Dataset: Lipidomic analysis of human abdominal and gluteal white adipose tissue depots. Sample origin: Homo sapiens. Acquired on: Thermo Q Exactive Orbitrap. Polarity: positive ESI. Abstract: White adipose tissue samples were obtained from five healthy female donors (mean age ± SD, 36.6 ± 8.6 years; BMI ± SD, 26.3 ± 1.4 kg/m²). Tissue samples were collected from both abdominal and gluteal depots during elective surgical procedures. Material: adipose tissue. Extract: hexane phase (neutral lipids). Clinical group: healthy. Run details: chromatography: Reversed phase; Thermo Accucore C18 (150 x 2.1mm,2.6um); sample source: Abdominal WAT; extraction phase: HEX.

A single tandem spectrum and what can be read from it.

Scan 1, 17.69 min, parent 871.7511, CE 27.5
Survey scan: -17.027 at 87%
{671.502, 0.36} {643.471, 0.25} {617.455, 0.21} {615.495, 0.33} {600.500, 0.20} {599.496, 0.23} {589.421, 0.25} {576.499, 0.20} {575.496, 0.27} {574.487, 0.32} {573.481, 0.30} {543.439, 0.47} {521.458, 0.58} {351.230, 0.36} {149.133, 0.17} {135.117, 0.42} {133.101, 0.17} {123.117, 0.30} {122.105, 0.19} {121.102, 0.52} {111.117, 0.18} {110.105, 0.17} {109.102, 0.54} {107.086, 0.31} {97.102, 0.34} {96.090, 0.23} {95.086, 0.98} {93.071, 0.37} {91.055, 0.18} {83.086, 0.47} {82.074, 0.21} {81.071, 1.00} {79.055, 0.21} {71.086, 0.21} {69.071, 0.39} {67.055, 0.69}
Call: Ion formula C54H99N2O6+; adduct and structure open. This ion alone may not settle the call. (p = 0.96).
Peak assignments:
- 617.455 = C36H61N2O6+
- 600.500 = C38H66NO4+
- 599.496 = C38H65NO4+•
- 575.496 = C36H65NO4+•
- 574.487 = C36H64NO4+
- 543.439 = C30H59N2O6+
- 521.458 = C33H61O4+
- 351.230 = C19H31N2O4+
- 149.133 = C11H17+
- 133.101 = C10H13+
- 111.117 = C8H15+
- 109.102 = C8H13+
- 107.086 = C8H11+
- 97.102 = C7H13+
- 95.086 = C7H11+
- 93.071 = C7H9+
- 91.055 = C7H7+
- 83.086 = C6H11+
- 81.071 = C6H9+
- 79.055 = C6H7+
- 71.086 = C5H11+
- 69.071 = C5H9+
- 67.055 = C5H7+
